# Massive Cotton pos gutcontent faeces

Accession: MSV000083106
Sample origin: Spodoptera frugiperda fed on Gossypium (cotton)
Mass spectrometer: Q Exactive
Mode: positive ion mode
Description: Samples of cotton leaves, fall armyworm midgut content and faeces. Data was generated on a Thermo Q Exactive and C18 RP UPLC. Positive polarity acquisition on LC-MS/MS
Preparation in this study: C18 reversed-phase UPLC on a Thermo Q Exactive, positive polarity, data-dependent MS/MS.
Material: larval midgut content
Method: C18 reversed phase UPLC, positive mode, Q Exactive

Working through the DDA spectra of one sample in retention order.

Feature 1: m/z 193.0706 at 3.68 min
peaks = [(57.034,10,"C3H5O+ loss of C4H8O5"),(59.050,10,"C3H7O+ loss of C4H6O5"),(69.034,69,"C4H5O+ loss of C3H8O5"),(71.050,10,"C4H7O+ loss of C3H6O5"),(73.029,68,"C3H5O2+ loss of C4H8O4"),(75.045,17,"C3H7O2+ loss of C4H6O4"),(83.013,8,"C4H3O2+ loss of C3H10O4"),(85.029,43,"C4H5O2+ loss of C3H8O4"),(87.045,100,"C4H7O2+ loss of C3H6O4"),(97.029,64,"C5H5O2+ loss of C2H8O4"),(99.044,13,"C5H7O2+ loss of C2H6O4"),(101.024,74,"C4H5O3+ loss of C3H8O3"),(101.060,17,"C5H9O2+ loss of C2H4O4"),(111.008,20,"C5H3O3+ loss of C2H10O3"),(111.044,33,"C6H7O2+ loss of CH6O4"),(115.039,8,"C5H7O3+ loss of C2H6O3"),(115.964,8),(129.018,19,"C5H5O4+ loss of C2H8O2"),(129.055,56,"C6H9O3+ loss of CH2O2 + H2O"),(132.991,37),(133.975,61),(147.065,19,"C6H11O4+ loss of CH2O2"),(151.001,13),(151.985,11),(156.991,17),(174.976,7),(175.001,90),(179.060,17)]
-> Ion C7H13O6+, likely [M+H]+ of C7H12O6; structure open.
Ranked candidates for C7H12O6 [M+H]+: 5% 3,4-dihydroxy-6-(hydroxymethyl)-5-methoxyoxan-2-one, COC1C(CO)OC(=O)C(O)C1O | 5% COCC(O)C1OC(=O)C(O)C1O (in silico) | 90% something else

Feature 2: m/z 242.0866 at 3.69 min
peaks = [(73.029,5,"C3H5O2+ loss of C4H11NO6"),(87.045,7,"C4H7O2+ loss of C3H9NO6"),(99.045,9,"C5H7O2+ loss of C2H9NO6"),(111.008,11,"C5H3O3+ loss of C2H13NO5"),(115.039,25,"C5H7O3+ loss of C2H9NO5"),(125.024,8,"C6H5O3+ loss of CH11NO5"),(133.050,5,"C5H9O4+ loss of C2H7NO4"),(143.034,100,"C6H7O4+ loss of CH9NO4"),(161.044,12,"C6H9O5+ loss of CH7NO3"),(179.055,7,"C6H11O6+ loss of CH5NO2"),(207.050,16,"C7H11O7+ loss of H2O + NH3")]
-> Ion C7H16NO8+, likely [M+NH4]+ of C7H12O8; structure open. Class: Organooxygen compounds.
Ranked candidates for C7H12O8 [M+NH4]+: 5% 2,3,5-trihydroxy-4-methoxyhexanedioic acid, COC(C(O)C(=O)O)C(O)C(O)C(=O)O | 5% O=COCC(O)C(O)C(O)C(O)C(=O)O (in silico) | 3% 2,3,4-trihydroxy-5-methoxyhexanedioic acid, COC(C(=O)O)C(O)C(O)C(O)C(=O)O (in silico) | 87% something else

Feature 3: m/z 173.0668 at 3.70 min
peaks = [(55.030,19,"C2H3N2+ loss of C3H6N2O3"),(61.040,7),(87.056,100,"C3H7N2O+ loss of C2H2N2O2"),(105.935,5),(113.035,64,"C4H5N2O2+ loss of CH4N2O"),(128.951,12),(130.061,60,"C4H8N3O2+ loss of HNCO"),(131.974,44),(146.962,4),(149.985,14),(154.990,10),(173.067,5,"C5H9N4O3+ (precursor)")]
-> Ion C5H9N4O3+, likely [M+H]+ of C5H8N4O3; structure open.

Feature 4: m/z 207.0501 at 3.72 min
peaks = [(55.019,14,"C3H3O+ loss of C4H8O6"),(71.050,10,"C4H7O+ loss of C3H4O6"),(73.029,10,"C3H5O2+ loss of C4H6O5"),(83.013,44,"C4H3O2+ loss of C3H8O5"),(84.021,6),(87.045,14,"C4H7O2+ loss of C3H4O5"),(88.953,7),(95.086,4),(97.029,5,"C5H5O2+ loss of C2H6O5"),(99.045,43,"C5H7O2+ loss of C2H4O5"),(101.024,10,"C4H5O3+ loss of C3H6O4"),(106.877,4),(111.008,63,"C5H3O3+ loss of C2H8O4"),(115.039,71,"C5H7O3+ loss of C2H4O4"),(116.963,5),(121.971,5),(125.024,20,"C6H5O3+ loss of CH6O4"),(133.050,5,"C5H9O4+ loss of C2H2O3"),(143.034,100,"C6H7O4+ loss of CH2O2 + H2O"),(143.082,7),(143.101,5),(143.897,4),(147.990,7),(148.019,8),(148.028,13),(166.000,6),(166.029,9),(179.061,13)]
-> Ion C7H11O7+, likely [M+H]+ of C7H10O7; structure open.

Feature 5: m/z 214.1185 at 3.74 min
peaks = [(70.066,16,"C4H8N+ loss of C5H8N2O3"),(98.061,4,"C5H8NO+ loss of C4H8N2O2"),(99.056,100,"C4H7N2O+ loss of C5H9NO2"),(116.071,71,"C5H10NO2+ loss of C4H6N2O"),(128.071,15,"C6H10NO2+ loss of C3H6N2O"),(128.951,7),(131.974,5),(141.000,5),(156.066,78,"C7H10NO3+ loss of C2H6N2"),(158.027,6),(172.976,8),(173.001,7),(190.987,6),(191.012,5),(197.092,95,"C9H13N2O3+ loss of NH3"),(214.118,36,"C9H16N3O3+ (precursor)")]
-> Ion C9H16N3O3+, likely [M+H]+ of C9H15N3O3; structure open. Class: Carboxylic acids and derivatives.

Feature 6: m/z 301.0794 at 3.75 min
peaks = [(83.061,14,"C4H7N2+"),(88.040,8,"C3H6NO2+"),(98.985,7,"H4O4P+"),(112.040,26,"C5H6NO2+ loss of C3H12NO6P"),(129.066,100,"C5H9N2O2+ loss of C3H9O6P"),(147.077,46,"C5H11N2O3+ loss of C3H7O5P"),(173.021,8,"C3H10O6P+ loss of C5H8N2O2"),(301.080,27,"C8H18N2O8P+ (precursor)")]
-> The ion is C8H18N2O8P+. This ion alone may not settle the call.

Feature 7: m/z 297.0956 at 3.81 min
peaks = [(70.066,23,"C4H8N+"),(112.087,11,"C5H10N3+ loss of C3H8NO6P"),(115.087,19,"C5H11N2O+ loss of C3H7N2O5P"),(116.071,5,"C5H10NO2+ loss of C3H8N3O4P"),(136.087,8,"C7H10N3+ loss of CH8NO6P"),(154.097,4,"C7H12N3O+ loss of CH6NO5P"),(157.097,14,"C7H13N2O2+ loss of CH5N2O4P"),(158.081,14,"C7H12NO3+ loss of CH6N3O3P"),(158.092,5,"C6H12N3O2+ loss of C2H6NO4P"),(166.045,53),(175.119,8,"C6H15N4O2+ loss of C2H3O4P"),(178.009,5),(192.025,19),(192.053,83,"C5H11N3O3P+ loss of C3H7NO3"),(199.119,8,"C8H15N4O2+ loss of H3PO4"),(217.129,15,"C8H17N4O3+ loss of HPO3"),(220.020,4),(234.064,25,"C7H13N3O4P+ loss of CH5NO2"),(237.075,4,"C6H14N4O4P+ loss of C2H4O2"),(238.030,8),(238.059,42,"C6H13N3O5P+ loss of C2H5NO"),(255.085,30,"C6H16N4O5P+ loss of C2H2O"),(262.059,24,"C8H13N3O5P+ loss of H2O + NH3"),(279.086,21,"C8H16N4O5P+ loss of H2O"),(279.232,5),(280.069,28,"C8H15N3O6P+ loss of NH3"),(281.051,5),(297.096,100,"C8H18N4O6P+ (precursor)")]
-> Ion C8H18N4O6P+, likely [M+H]+ of C8H17N4O6P; structure open. Class: Carboxylic acids and derivatives.
Ranked candidates for C8H17N4O6P [M+H]+: 20% CC(=O)NC(CCCN=C(N)NP(=O)(O)O)C(=O)O (in silico) | 80% something else

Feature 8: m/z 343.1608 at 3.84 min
peaks = [(70.066,70,"C4H8N+"),(99.056,26,"C4H7N2O+"),(128.071,6,"C6H10NO2+"),(157.060,5,"C6H9N2O3+ loss of C8H14N2O3"),(187.108,16,"C8H15N2O3+ loss of C6H8N2O3"),(245.113,100,"C10H17N2O5+ loss of C4H6N2O"),(285.108,13,"C12H17N2O6+ loss of C2H6N2"),(326.134,8),(343.161,19,"C14H23N4O6+ (precursor)")]
-> Ion C14H23N4O6+, likely [M+H]+ of C14H22N4O6; structure open.

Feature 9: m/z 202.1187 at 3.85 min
peaks = [(58.029,4,"C2H4NO+ loss of C6H12N2O2"),(60.045,12,"C2H6NO+ loss of C6H10N2O2"),(72.081,6,"C4H10N+ loss of C4H6N2O3"),(100.076,100,"C5H10NO+ loss of C3H6N2O2"),(115.980,5),(131.975,4),(141.102,5,"C7H13N2O+ loss of CH3NO2"),(144.102,4,"C7H14NO2+ loss of CH2N2O"),(158.129,25,"C7H16N3O+ loss of CO2"),(178.970,8)]
-> The ion is C8H16N3O3+.

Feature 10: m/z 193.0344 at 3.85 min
peaks = [(73.029,31,"C3H5O2+ loss of C3H4O5"),(83.013,18,"C4H3O2+ loss of C2H6O5"),(84.960,7),(85.029,6,"C4H5O2+ loss of C2H4O5"),(86.097,7),(87.045,9,"C4H7O2+ loss of C2H2O5"),(100.991,10),(101.024,100,"C4H5O3+ loss of C2H4O4"),(111.008,10,"C5H3O3+ loss of CH6O4"),(111.045,6),(128.986,9),(129.019,47,"C5H5O4+ loss of CH2O2 + H2O"),(129.055,8),(132.991,16),(133.975,20),(146.997,9),(148.977,22),(151.001,6),(156.991,6),(157.013,23,"C6H5O5+ loss of 2 H2O"),(164.985,8),(165.007,20),(166.988,21),(174.977,9),(174.992,10),(175.001,39),(175.024,8,"C6H7O6+ loss of H2O"),(183.018,6)]
-> Ion C6H9O7+, likely [M+H]+ of C6H8O7; structure open.
Ranked candidates for C6H8O7 [M+H]+: 4% Glucaro-1,4-lactone, O=C1OC(C(O)C(=O)O)C(O)C1O | 4% Isocitric acid, O=C(O)CC(C(=O)O)C(O)C(=O)O | 4% 5-dehydro-4-deoxy-glucaric acid, O=C(O)C(=O)CC(O)C(O)C(=O)O | 3% 2,3,4-trihydroxy-5,6-dioxohexanoic acid, O=CC(=O)C(O)C(O)C(O)C(=O)O | 85% something else

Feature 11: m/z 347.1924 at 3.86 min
peaks = [(72.081,61,"C4H10N+"),(86.097,5,"C5H12N+"),(101.071,6,"C4H9N2O+"),(114.913,4),(120.066,43,"C4H10NO3+"),(129.066,14,"C5H9N2O2+"),(129.102,8,"C6H13N2O+"),(130.050,7,"C5H8NO3+"),(157.097,100,"C7H13N2O2+ loss of C7H14N2O4"),(173.092,36,"C7H13N2O3+ loss of C7H14N2O3"),(183.113,11,"C9H15N2O2+ loss of C5H12N2O4"),(187.143,5),(191.103,36,"C7H15N2O4+ loss of C7H12N2O2"),(228.134,46,"C10H18N3O3+ loss of C4H9NO3"),(228.969,8),(230.114,47,"C9H16N3O4+ loss of C5H11NO2"),(240.121,4),(248.124,14,"C9H18N3O5+ loss of C5H9NO"),(261.797,4),(329.181,23),(347.193,14,"C14H27N4O6+ (precursor)")]
-> Ion C14H27N4O6+, likely [M+H]+ of C14H26N4O6; structure open. Class: Polypeptides.
Ranked candidates for C14H26N4O6 [M+H]+: 22% CC(NC(=O)CNC(=O)C(N)C(C)C)C(=O)NC(C(=O)O)C(C)O (in silico) | 78% something else

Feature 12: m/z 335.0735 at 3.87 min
peaks = [(81.034,11,"C5H5O+"),(98.985,100,"H4O4P+"),(109.029,19,"C6H5O2+"),(127.039,6,"C6H7O3+"),(145.049,4,"C6H9O4+ loss of C3H11O7P"),(163.060,9,"C6H11O5+ loss of C3H9O6P"),(173.021,42,"C3H10O6P+ loss of C6H10O5"),(236.941,4),(261.037,44,"C6H14O9P+ loss of C3H6O2"),(335.074,21,"C9H20O11P+ (precursor)")]
-> Ion C9H20O11P+, likely [M+H]+ of C9H19O11P; structure open. Class: Glycerophospholipids.
Ranked candidates for C9H19O11P [M+H]+: 39% Glycerylphosphoinositol, O=P(O)(OCC(O)CO)OC1C(O)C(O)C(O)C(O)C1O | 4% O=P(O)(OCC(O)CO)OC1OC(CO)C(O)C(O)C1O | 3% O=P(O)(OC(CO)CO)OC1C(O)C(O)C(O)C(O)C1O (in silico) | 54% something else

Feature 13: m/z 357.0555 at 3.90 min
peaks = [(73.048,3),(78.881,3),(95.072,3),(120.887,3),(176.992,44,"C3H7NaO5P+ loss of C6H12O6"),(190.923,3),(195.003,17,"C3H9NaO6P+ loss of C6H10O5"),(203.053,24,"C6H12NaO6+ loss of C3H7O5P"),(265.008,20,"C6H11NaO8P+ loss of C3H8O3"),(281.868,3),(283.019,4,"C6H13NaO9P+ loss of C3H6O2"),(283.873,4),(301.017,6),(339.047,4,"C9H17NaO10P+ loss of H2O"),(357.056,100,"C9H19NaO11P+ (precursor)")]
-> Ion C9H19NaO11P+, likely [M+Na]+ of C9H19O11P; structure open.
Ranked candidates for C9H19O11P [M+Na]+: 38% Glycerylphosphoinositol, O=P(O)(OCC(O)CO)OC1C(O)C(O)C(O)C(O)C1O | 5% O=P(O)(OC(CO)CO)OC1C(O)C(O)C(O)C(O)C1O (in silico) | 4% O=P(O)(OCC(O)CO)OC1OC(CO)C(O)C(O)C1O | 53% something else

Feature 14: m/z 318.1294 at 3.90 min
peaks = [(84.045,31,"C4H6NO+"),(102.056,5,"C4H8NO2+"),(110.069,4),(130.050,30,"C5H8NO3+ loss of C7H12N2O4"),(148.061,12,"C5H10NO4+ loss of C7H10N2O3"),(168.066,42,"C8H10NO3+ loss of C4H10N2O4"),(169.878,5),(171.076,83,"C7H11N2O3+ loss of C5H9NO4"),(189.087,8,"C7H13N2O4+ loss of C5H7NO3"),(196.060,15,"C9H10NO4+ loss of C3H10N2O3"),(214.071,79,"C9H12NO5+ loss of C3H8N2O2"),(218.052,5),(218.068,5),(227.861,6),(260.076,8,"C10H14NO7+ loss of C2H6N2"),(272.137,5),(318.130,100,"C12H20N3O7+ (precursor)")]
-> Ion C12H20N3O7+, likely [M+H]+ of C12H19N3O7; structure open. Class: Carboxylic acids and derivatives.

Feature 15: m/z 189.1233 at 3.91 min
peaks = [(69.070,4,"C5H9+ loss of C3H8N2O3"),(84.045,7,"C4H6NO+ loss of C4H11NO2"),(86.097,100,"C5H12N+ loss of C3H5NO3"),(120.033,6),(130.017,9),(130.050,5,"C5H8NO3+ loss of C3H9N"),(148.028,39),(166.038,6),(170.914,8),(189.123,9,"C8H17N2O3+ (precursor)")]
-> Ion C8H17N2O3+, likely [M+H]+ of C8H16N2O3; structure open. Class: Carboxylic acids and derivatives.
Ranked candidates for C8H16N2O3 [M+H]+: 14% Gly-Ile, CCC(C)C(NC(=O)CN)C(=O)O | 86% something else

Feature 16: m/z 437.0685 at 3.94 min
peaks = [(81.034,13,"C5H5O+"),(98.985,33,"H4O4P+"),(99.044,4,"C5H7O2+"),(109.029,32,"C6H5O2+"),(127.039,9,"C6H7O3+"),(145.050,6,"C6H9O4+"),(163.060,13,"C6H11O5+"),(244.951,4),(261.037,100,"C6H14O9P+ loss of C6H8O6"),(261.861,4),(284.956,4)]
-> Ion C12H22O15P+, likely [M+H]+ of C12H21O15P; structure open. Class: Organooxygen compounds.
Ranked candidates for C12H21O15P [M+H]+: 6% O=C(O)C1OC(OC2C(O)C(O)C(O)C(OP(=O)(O)O)C2O)C(O)C(O)C1O (in silico) | 5% O=C(O)C1OC(OC2C(O)C(O)C(O)C(O)C2OP(=O)(O)O)C(O)C(O)C1O (in silico) | 89% something else

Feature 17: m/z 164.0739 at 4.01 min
peaks = [(61.011,7,"C2H5S+ loss of C4H9NO2"),(70.066,61,"C4H8N+ loss of C2H6O2S"),(88.040,6,"C3H6NO2+ loss of C3H8S"),(100.025,5),(116.071,37,"C5H10NO2+ loss of CH4S"),(118.035,8),(118.069,79,"C5H12NS+ loss of CH2O2"),(118.968,4),(119.975,5),(128.019,20),(133.032,100,"C5H9O2S+ loss of CH5N"),(146.030,63),(164.074,43,"C6H14NO2S+ (precursor)")]
-> The ion is C6H14NO2S+. Class: Carboxylic acids and derivatives.

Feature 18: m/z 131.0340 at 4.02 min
peaks = [(57.034,8,"C3H5O+ loss of C2H2O3"),(77.927,5),(85.029,100,"C4H5O2+ loss of CH2O2"),(85.048,16),(85.076,9),(89.940,7),(93.037,12),(95.013,6,"C5H3O2+ loss of 2 H2O"),(106.071,5)]
-> Ion C5H7O4+, likely [M+H]+ of C5H6O4; structure open.
Ranked candidates for C5H6O4 [M+H]+: 28% Acetylpyruvic acid, CC(=O)CC(=O)C(=O)O | 8% Itaconic acid, C=C(CC(=O)O)C(=O)O | 64% something else

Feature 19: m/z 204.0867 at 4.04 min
peaks = [(60.045,23,"C2H6NO+ loss of C6H8O4"),(84.045,6,"C4H6NO+ loss of C4H8O4"),(84.960,9),(86.970,6),(96.045,6,"C5H6NO+ loss of C3H8O4"),(98.060,10,"C5H8NO+ loss of C3H6O4"),(98.984,6),(99.891,6),(101.881,6),(108.045,5,"C6H6NO+ loss of C2H8O4"),(113.035,6),(113.964,6),(117.119,6),(126.055,23,"C6H8NO2+ loss of C2H6O3"),(138.055,100,"C7H8NO2+ loss of CH6O3"),(144.066,44,"C6H10NO3+ loss of C2H4O2"),(144.982,6),(163.011,7),(165.947,6),(168.066,19,"C8H10NO3+ loss of 2 H2O"),(181.011,7),(184.143,5),(186.009,5),(186.076,11,"C8H12NO4+ loss of H2O"),(204.086,5,"C8H14NO5+ (precursor)")]
-> The ion is C8H14NO5+. Class: Organooxygen compounds.

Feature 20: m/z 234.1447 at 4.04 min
peaks = [(84.045,11,"C4H6NO+ loss of C5H14N2O3"),(129.066,7,"C5H9N2O2+ loss of C4H11NO2"),(130.050,100,"C5H8NO3+ loss of C4H12N2O"),(143.082,7,"C6H11N2O2+ loss of C3H9NO2"),(147.077,7,"C5H11N2O3+ loss of C4H9NO"),(171.076,11,"C7H11N2O3+ loss of C2H9NO"),(172.061,60),(189.087,55,"C7H13N2O4+ loss of C2H7N"),(221.067,4)]
-> The ion is C9H20N3O4+. Class: Carboxylic acids and derivatives.

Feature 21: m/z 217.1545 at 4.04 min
peaks = [(55.055,4,"C4H7+ loss of C6H14N2O3"),(72.081,100,"C4H10N+ loss of C6H11NO3"),(74.061,4,"C3H8NO+ loss of C7H13NO2"),(116.071,6,"C5H10NO2+ loss of C5H11NO"),(118.086,5,"C5H12NO2+ loss of C5H9NO"),(124.938,14),(198.974,48),(214.989,11),(217.155,10,"C10H21N2O3+ (precursor)")]
-> Ion C10H21N2O3+, likely [M+H]+ of C10H20N2O3; structure open. Class: Carboxylic acids and derivatives.
Ranked candidates for C10H20N2O3 [M+H]+: 13% Valylvaline, CC(C)C(N)C(=O)NC(C(=O)O)C(C)C | 87% something else

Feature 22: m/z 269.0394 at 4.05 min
peaks = [(57.071,3,"C4H9+"),(69.071,5,"C5H9+ loss of CH6NaO8P"),(71.086,2,"C5H11+ loss of CH4NaO8P"),(76.930,2),(81.070,2,"C6H9+ loss of H6NaO8P"),(83.086,8,"C6H11+ loss of H4NaO8P"),(85.102,2),(95.086,2),(97.102,5),(111.117,3),(115.037,3,"C3H8NaO3+ loss of C3H7O5P"),(176.992,49,"C3H7NaO5P+ loss of C3H8O3"),(195.003,11,"C3H9NaO6P+ loss of C3H6O2"),(213.001,5),(221.122,3),(245.954,3),(250.880,3),(251.030,4,"C6H13NaO7P+ loss of H2O"),(269.040,100,"C6H15NaO8P+ (precursor)")]
-> Ion C6H15NaO8P+, likely [M+Na]+ of C6H15O8P; structure open.
Ranked candidates for C6H15O8P [M+Na]+: 41% glycero-3-phospho-(1'-glycerol), O=P(O)(OCC(O)CO)OCC(O)CO | 8% bis(1,3-dihydroxypropan-2-yl) hydrogen phosphate, O=P(O)(OC(CO)CO)OC(CO)CO | 51% something else
